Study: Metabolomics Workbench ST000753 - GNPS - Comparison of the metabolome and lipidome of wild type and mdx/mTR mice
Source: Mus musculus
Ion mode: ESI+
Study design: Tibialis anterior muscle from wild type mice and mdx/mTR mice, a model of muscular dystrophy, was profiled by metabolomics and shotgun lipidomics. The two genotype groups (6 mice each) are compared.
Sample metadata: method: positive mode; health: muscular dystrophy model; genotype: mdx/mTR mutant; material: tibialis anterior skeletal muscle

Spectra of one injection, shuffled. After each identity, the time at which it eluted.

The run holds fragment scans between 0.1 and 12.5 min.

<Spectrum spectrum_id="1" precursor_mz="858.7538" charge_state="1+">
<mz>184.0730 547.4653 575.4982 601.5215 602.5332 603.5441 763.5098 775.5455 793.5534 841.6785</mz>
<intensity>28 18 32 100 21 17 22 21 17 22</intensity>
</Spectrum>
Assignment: Composition C54H100NO6+; not identified further. Class: Glycerolipids. (p = 0.99). Observed at 9.4 min.
Peak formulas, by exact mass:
  602.5332 C35H72NO6+
  601.5215 C39H69O4+
  575.4982 C37H67O4+
  184.0730 C9H12O4+•

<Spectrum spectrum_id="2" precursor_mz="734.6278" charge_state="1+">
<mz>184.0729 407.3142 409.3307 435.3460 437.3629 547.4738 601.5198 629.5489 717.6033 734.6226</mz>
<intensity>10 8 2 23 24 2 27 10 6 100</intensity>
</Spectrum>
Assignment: triacylglycerol; TG 42:3; C45H80O6; [M+NH4]+. Observed at 8.9 min.
Peak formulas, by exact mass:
  734.6226 C45H84NO6+ (precursor)
  717.6033 C45H81O6+ (NH3 lost)
  629.5489 C41H73O4+
  601.5198 C39H69O4+
  547.4738 C35H63O4+
  437.3629 C27H49O4+
  435.3460 C27H47O4+
  409.3307 C25H45O4+
  407.3142 C25H43O4+

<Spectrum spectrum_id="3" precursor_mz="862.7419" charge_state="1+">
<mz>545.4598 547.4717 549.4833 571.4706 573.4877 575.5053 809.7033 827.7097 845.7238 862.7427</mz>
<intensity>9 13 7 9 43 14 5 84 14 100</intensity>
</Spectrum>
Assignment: Ion C53H100NO7+, likely [M+NH4]+ of C53H96O7; structure open. (p = 0.91). Observed at 8.8 min.
Peak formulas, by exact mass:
  862.7427 C53H100NO7+ (precursor)
  845.7238 C53H97O7+ (NH3 lost)
  827.7097 C53H95O6+ (H2O + NH3 lost)
  809.7033 C53H93O5+ (2 H2O + NH3 lost)
  575.5053 C37H67O4+
  573.4877 C37H65O4+
  549.4833 C35H65O4+
  547.4717 C35H63O4+
  545.4598 C35H61O4+

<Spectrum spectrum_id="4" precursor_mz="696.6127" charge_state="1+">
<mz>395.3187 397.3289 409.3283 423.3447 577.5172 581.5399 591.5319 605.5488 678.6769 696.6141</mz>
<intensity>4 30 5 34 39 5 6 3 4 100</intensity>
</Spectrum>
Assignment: Ion C42H82NO6+, likely [M+NH4]+ of C42H78O6; structure open. Class: Glycerolipids. (p = 0.97). Observed at 9.0 min.
Peak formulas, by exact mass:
  696.6141 C42H82NO6+ (precursor)
  605.5488 C39H73O4+ (C3H9NO2 lost)
  591.5319 C38H71O4+
  577.5172 C37H69O4+
  423.3447 C26H47O4+
  409.3283 C25H45O4+
  397.3289 C24H45O4+

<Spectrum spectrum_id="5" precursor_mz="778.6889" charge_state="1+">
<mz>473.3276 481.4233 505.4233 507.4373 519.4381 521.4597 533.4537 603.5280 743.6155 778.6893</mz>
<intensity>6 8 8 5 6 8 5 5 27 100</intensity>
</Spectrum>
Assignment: [M+NH4]+ of TG 45:2, C48H88O6 (rule-based lipid annotation). Observed at 9.7 min.
Peak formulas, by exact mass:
  778.6893 C48H92NO6+ (precursor)
  533.4537 C34H61O4+
  521.4597 C33H61O4+
  519.4381 C33H59O4+
  507.4373 C32H59O4+
  505.4233 C32H57O4+
  481.4233 C30H57O4+

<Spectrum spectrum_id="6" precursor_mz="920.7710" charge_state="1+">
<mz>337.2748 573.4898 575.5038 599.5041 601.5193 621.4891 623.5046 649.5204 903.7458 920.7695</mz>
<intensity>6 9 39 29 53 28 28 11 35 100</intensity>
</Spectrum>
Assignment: [M+NH4]+ of TG 56:8, C59H98O6 (rule-based lipid annotation). Observed at 10.0 min.
Peak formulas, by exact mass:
  920.7695 C59H102NO6+ (precursor)
  903.7458 C59H99O6+ (NH3 lost)
  649.5204 C43H69O4+
  623.5046 C41H67O4+
  621.4891 C41H65O4+
  601.5193 C39H69O4+
  599.5041 C39H67O4+
  575.5038 C37H67O4+
  337.2748 C21H37O3+

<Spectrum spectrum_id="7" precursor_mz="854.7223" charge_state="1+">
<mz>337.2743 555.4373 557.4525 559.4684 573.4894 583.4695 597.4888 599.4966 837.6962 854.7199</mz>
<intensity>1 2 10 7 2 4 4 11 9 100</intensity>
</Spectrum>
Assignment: triacylglycerol; TG 51:6; C54H92O6; [M+NH4]+. Sum composition; the individual chains are not resolved. Observed at 9.6 min.
Peak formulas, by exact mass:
  854.7199 C54H96NO6+ (precursor)
  837.6962 C54H93O6+ (NH3 lost)
  597.4888 C39H65O4+
  583.4695 C38H63O4+
  573.4894 C37H65O4+
  559.4684 C36H63O4+
  557.4525 C36H61O4+
  555.4373 C36H59O4+
  337.2743 C21H37O3+

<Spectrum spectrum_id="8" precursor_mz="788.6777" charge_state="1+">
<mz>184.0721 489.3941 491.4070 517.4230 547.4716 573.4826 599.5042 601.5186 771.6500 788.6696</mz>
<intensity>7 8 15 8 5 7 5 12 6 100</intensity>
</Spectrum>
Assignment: triacylglycerol; TG 46:4; C49H86O6; [M+NH4]+. Observed at 9.4 min.
Peak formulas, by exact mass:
  788.6696 C49H90NO6+ (precursor)
  771.6500 C49H87O6+ (NH3 lost)
  601.5186 C39H69O4+
  599.5042 C39H67O4+
  573.4826 C37H65O4+
  547.4716 C35H63O4+
  517.4230 C33H57O4+
  491.4070 C31H55O4+
  489.3941 C31H53O4+

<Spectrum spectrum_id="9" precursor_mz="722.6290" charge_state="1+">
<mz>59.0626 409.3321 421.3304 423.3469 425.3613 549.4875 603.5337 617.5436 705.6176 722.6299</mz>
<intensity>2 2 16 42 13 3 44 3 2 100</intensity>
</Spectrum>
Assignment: Ion C44H84NO6+, likely [M+NH4]+ of C44H80O6; structure open. Class: Glycerolipids. (p = 0.99). Observed at 9.1 min.
Peak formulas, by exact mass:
  722.6299 C44H84NO6+ (precursor)
  603.5337 C39H71O4+
  549.4875 C35H65O4+
  425.3613 C26H49O4+
  423.3469 C26H47O4+
  421.3304 C26H45O4+

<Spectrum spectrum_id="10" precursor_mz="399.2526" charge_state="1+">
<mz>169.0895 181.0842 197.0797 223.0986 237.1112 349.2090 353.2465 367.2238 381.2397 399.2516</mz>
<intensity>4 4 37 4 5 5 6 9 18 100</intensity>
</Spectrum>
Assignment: Composition C25H35O4+; not identified further. (p = 0.98). Observed at 9.5 min.
Candidates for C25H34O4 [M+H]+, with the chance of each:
  47% COC1=C(OC)C(=O)C(CCCCCCCCCCc2ccccc2)=C(C)C1=O
  53% other
Peak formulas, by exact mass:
  399.2516 C25H35O4+ (precursor)
  381.2397 C25H33O3+ (H2O lost)
  367.2238 C24H31O3+ (CH4O lost)
  353.2465 C24H33O2+ (CH2O2 lost)
  237.1112 C13H17O4+
  197.0797 C10H13O4+
  181.0842 C10H13O3+

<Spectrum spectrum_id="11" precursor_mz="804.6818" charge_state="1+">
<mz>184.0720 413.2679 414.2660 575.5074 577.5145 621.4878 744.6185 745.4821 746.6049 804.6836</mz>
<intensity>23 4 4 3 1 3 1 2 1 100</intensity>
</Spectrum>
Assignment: Lipid: PC O-38:0 (C46H94NO7P, [M+H]+). Observed at 9.1 min.
Peak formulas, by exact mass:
  804.6836 C46H95NO7P+ (precursor)
  746.6049 C42H85NO7P+ (C4H10 lost)
  621.4878 C34H70O7P+
  184.0720 C5H15NO4P+

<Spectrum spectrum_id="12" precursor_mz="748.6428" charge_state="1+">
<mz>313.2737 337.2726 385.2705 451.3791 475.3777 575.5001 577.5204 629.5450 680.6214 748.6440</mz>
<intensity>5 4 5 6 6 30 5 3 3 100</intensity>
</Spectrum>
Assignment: Lipid: TG 43:3 (C46H82O6, [M+NH4]+). Observed at 9.2 min.
Peak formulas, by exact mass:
  748.6440 C46H86NO6+ (precursor)
  680.6214 C42H82NO5+ (C4H4O lost)
  629.5450 C41H73O4+
  577.5204 C37H69O4+
  575.5001 C37H67O4+
  475.3777 C30H51O4+
  451.3791 C28H51O4+
  385.2705 C25H37O3+
  337.2726 C21H37O3+
  313.2737 C19H37O3+

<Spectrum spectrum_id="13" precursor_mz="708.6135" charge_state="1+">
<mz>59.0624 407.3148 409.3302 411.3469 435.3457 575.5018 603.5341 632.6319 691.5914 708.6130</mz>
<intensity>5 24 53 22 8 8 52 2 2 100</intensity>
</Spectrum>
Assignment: Lipid: TG 40:2 (C43H78O6, [M+NH4]+). Only the total of carbons and double bonds is known. Observed at 8.9 min.
Peak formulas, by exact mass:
  708.6130 C43H82NO6+ (precursor)
  691.5914 C43H79O6+ (NH3 lost)
  603.5341 C39H71O4+
  575.5018 C37H67O4+
  435.3457 C27H47O4+
  411.3469 C25H47O4+
  409.3302 C25H45O4+
  407.3148 C25H43O4+

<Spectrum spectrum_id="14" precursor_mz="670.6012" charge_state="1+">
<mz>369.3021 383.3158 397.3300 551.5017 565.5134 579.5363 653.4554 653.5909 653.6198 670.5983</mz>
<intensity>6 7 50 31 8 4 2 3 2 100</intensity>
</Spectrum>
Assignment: Ion C40H80NO6+, likely [M+NH4]+ of C40H76O6; structure open. Class: Glycerolipids. (p = 0.95). Observed at 9.0 min.
Peak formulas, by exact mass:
  670.5983 C40H80NO6+ (precursor)
  551.5017 C35H67O4+
  397.3300 C24H45O4+
  383.3158 C23H43O4+
  369.3021 C22H41O4+

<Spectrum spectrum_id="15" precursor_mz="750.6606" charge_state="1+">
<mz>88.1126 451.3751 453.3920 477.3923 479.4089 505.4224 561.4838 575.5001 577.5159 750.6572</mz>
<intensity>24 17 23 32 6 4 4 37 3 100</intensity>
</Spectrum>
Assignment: Formula only (level 4): ion C46H88NO6+; adduct uncertain. Observed at 9.4 min.
Peak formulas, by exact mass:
  750.6572 C46H88NO6+ (precursor)
  577.5159 C37H69O4+
  575.5001 C37H67O4+
  561.4838 C36H65O4+
  505.4224 C32H57O4+
  479.4089 C30H55O4+
  477.3923 C30H53O4+
  453.3920 C28H53O4+
  451.3751 C28H51O4+

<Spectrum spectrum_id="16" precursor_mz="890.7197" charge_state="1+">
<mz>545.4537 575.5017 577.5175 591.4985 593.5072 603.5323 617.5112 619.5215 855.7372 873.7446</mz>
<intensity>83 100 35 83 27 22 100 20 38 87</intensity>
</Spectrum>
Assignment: Ion formula probably C57H96NO6+. Observed at 9.6 min.
Peak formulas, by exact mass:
  617.5112 C39H69O5+
  603.5323 C39H71O4+
  591.4985 C37H67O5+
  577.5175 C37H69O4+
  575.5017 C37H67O4+
  545.4537 C35H61O4+

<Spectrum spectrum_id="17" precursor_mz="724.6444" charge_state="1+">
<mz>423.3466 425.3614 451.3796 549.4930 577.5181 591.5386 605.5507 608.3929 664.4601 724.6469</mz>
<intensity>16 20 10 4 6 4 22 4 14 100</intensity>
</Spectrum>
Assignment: Lipid: TG 41:1 (C44H82O6, [M+NH4]+). Observed at 9.3 min.
Peak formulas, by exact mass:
  724.6469 C44H86NO6+ (precursor)
  605.5507 C39H73O4+
  591.5386 C41H69NO+•
  577.5181 C37H69O4+
  451.3796 C28H51O4+
  425.3614 C26H49O4+
  423.3466 C26H47O4+

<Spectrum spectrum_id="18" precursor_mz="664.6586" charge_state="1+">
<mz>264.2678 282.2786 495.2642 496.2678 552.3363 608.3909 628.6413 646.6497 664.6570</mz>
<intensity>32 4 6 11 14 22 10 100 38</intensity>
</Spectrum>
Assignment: ceramide; Cer 18:1;O2/25:0; C43H85NO3; [M+H]+. Observed at 9.1 min.
Peak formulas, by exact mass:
  664.6570 C43H86NO3+ (precursor)
  646.6497 C43H84NO2+ (H2O lost)
  628.6413 C43H82NO+ (2 H2O lost)
  264.2678 C18H34N+

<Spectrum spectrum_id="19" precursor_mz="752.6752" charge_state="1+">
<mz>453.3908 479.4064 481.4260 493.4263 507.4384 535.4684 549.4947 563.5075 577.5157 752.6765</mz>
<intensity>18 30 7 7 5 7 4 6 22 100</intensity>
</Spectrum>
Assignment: [M+NH4]+ of TG 43:1, C46H86O6 (rule-based lipid annotation). Observed at 9.6 min.
Peak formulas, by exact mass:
  752.6765 C46H90NO6+ (precursor)
  577.5157 C37H69O4+
  535.4684 C34H63O4+
  507.4384 C32H59O4+
  493.4263 C31H57O4+
  481.4260 C30H57O4+
  479.4064 C30H55O4+
  453.3908 C28H53O4+

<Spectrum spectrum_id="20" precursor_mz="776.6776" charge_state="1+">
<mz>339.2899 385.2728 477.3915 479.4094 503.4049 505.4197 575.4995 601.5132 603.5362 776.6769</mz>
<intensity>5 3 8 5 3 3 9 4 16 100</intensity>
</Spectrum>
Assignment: [M+NH4]+ of TG 45:3, C48H86O6 (rule-based lipid annotation). Observed at 9.5 min.
Peak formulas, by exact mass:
  776.6769 C48H90NO6+ (precursor)
  603.5362 C39H71O4+
  575.4995 C37H67O4+
  503.4049 C32H55O4+
  479.4094 C30H55O4+
  477.3915 C30H53O4+
  385.2728 C25H37O3+
  339.2899 C21H39O3+

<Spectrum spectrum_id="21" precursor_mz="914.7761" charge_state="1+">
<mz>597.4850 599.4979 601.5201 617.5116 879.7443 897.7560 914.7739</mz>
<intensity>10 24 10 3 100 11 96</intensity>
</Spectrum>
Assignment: Ion C57H104NO7+, likely [M+NH4]+ of C57H100O7; structure open. Class: Glycerolipids. (p = 0.96). Observed at 9.0 min.
Peak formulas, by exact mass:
  914.7739 C57H104NO7+ (precursor)
  897.7560 C57H101O7+ (NH3 lost)
  879.7443 C57H99O6+ (H2O + NH3 lost)
  601.5201 C39H69O4+
  599.4979 C39H67O4+
  597.4850 C39H65O4+

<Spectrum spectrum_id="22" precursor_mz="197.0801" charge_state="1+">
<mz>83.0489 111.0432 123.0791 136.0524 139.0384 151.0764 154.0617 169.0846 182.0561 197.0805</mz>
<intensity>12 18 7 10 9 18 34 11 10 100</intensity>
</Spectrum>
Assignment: Ion C10H13O4+, likely [M+H]+ of C10H12O4; structure open. (p = 0.97). Observed at 9.5 min.
Candidates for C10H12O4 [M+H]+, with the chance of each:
  6% 2,6-dimethoxy-3,5-dimethylcyclohexa-2,5-diene-1,4-dione, COC1=C(C)C(=O)C(C)=C(OC)C1=O
  4% 4,5-dimethoxy-3,6-dimethylcyclohexa-3,5-diene-1,2-dione, COC1=C(C)C(=O)C(=O)C(C)=C1OC
  90% other
Peak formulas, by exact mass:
  197.0805 C10H13O4+ (precursor)
  182.0561 C9H10O4+•
  169.0846 C9H13O3+ (CO lost)
  154.0617 C8H10O3+•
  151.0764 C9H11O2+ (CH2O2 lost)
  139.0384 C7H7O3+ (C3H6O lost)
  136.0524 C8H8O2+•
  123.0791 C8H11O+ (C2H2O3 lost)
  111.0432 C6H7O2+ (C4H6O2 lost)
  83.0489 C5H7O+

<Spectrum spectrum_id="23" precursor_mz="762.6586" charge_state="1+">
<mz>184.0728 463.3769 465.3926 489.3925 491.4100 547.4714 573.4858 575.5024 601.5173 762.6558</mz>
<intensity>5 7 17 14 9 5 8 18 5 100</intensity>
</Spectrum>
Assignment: [M+NH4]+ of TG 44:3, C47H84O6 (rule-based lipid annotation). Observed at 9.3 min.
Peak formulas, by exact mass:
  762.6558 C47H88NO6+ (precursor)
  601.5173 C39H69O4+
  575.5024 C37H67O4+
  573.4858 C37H65O4+
  547.4714 C35H63O4+
  491.4100 C31H55O4+
  489.3925 C31H53O4+
  465.3926 C29H53O4+
  463.3769 C29H51O4+

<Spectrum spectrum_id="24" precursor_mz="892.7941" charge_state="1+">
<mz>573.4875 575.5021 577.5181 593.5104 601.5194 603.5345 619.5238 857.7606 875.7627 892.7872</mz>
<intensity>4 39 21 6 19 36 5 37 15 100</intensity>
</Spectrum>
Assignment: Ion C55H106NO7+, likely [M+NH4]+ of C55H102O7; structure open. Class: Glycerolipids. (p = 0.98). Observed at 9.4 min.
Peak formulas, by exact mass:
  892.7872 C55H106NO7+ (precursor)
  875.7627 C55H103O7+ (NH3 lost)
  857.7606 C55H101O6+ (H2O + NH3 lost)
  619.5238 C39H71O5+
  603.5345 C39H71O4+
  593.5104 C37H69O5+
  577.5181 C37H69O4+
  575.5021 C37H67O4+

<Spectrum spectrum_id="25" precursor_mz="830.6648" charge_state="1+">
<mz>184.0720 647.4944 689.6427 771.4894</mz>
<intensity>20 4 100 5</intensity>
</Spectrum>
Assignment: Composition C47H93NO8P+; not identified further. Class: Glycerophospholipids. (p = 1.00). Observed at 8.9 min.
Peak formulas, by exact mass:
  689.6427 C45H85O4+
  184.0720 C5H15NO4P+

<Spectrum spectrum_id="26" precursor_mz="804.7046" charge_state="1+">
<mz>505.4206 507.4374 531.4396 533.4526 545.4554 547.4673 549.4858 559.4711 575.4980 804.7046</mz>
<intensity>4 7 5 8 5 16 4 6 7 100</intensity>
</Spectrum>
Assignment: [M+NH4]+ of TG 47:3, C50H90O6 (rule-based lipid annotation). Observed at 9.8 min.
Peak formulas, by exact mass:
  804.7046 C50H94NO6+ (precursor)
  575.4980 C37H67O4+
  559.4711 C36H63O4+
  549.4858 C35H65O4+
  547.4673 C35H63O4+
  545.4554 C35H61O4+
  533.4526 C34H61O4+
  531.4396 C34H59O4+
  507.4374 C32H59O4+
  505.4206 C32H57O4+

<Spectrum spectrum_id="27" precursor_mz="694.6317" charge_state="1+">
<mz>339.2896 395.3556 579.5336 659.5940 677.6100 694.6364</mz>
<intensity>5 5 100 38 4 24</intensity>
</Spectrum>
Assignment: Ion C43H84NO5+, likely [M+NH4]+ of C43H80O5; structure open. Class: Glycerolipids. (p = 0.97). Observed at 8.9 min.
Peak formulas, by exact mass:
  694.6364 C43H84NO5+ (precursor)
  659.5940 C43H79O4+ (H2O + NH3 lost)
  579.5336 C37H71O4+
  339.2896 C21H39O3+

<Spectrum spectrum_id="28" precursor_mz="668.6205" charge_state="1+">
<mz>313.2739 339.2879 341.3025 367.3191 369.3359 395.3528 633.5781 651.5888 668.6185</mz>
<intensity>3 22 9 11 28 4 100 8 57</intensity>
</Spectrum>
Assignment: [M+NH4]+ of DG 38:1, C41H78O5 (rule-based lipid annotation). Observed at 8.9 min.
Peak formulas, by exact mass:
  668.6185 C41H82NO5+ (precursor)
  651.5888 C41H79O5+ (NH3 lost)
  633.5781 C41H77O4+ (H2O + NH3 lost)
  369.3359 C23H45O3+
  367.3191 C23H43O3+
  341.3025 C21H41O3+
  339.2879 C21H39O3+

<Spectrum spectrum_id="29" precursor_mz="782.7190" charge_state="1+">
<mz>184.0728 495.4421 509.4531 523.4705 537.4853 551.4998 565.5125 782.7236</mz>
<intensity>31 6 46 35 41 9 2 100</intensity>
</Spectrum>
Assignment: Lipid: TG 45:0 (C48H92O6, [M+NH4]+). Observed at 10.1 min.
Peak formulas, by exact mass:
  782.7236 C48H96NO6+ (precursor)
  551.4998 C35H67O4+
  537.4853 C34H65O4+
  523.4705 C33H63O4+
  509.4531 C32H61O4+
  495.4421 C31H59O4+
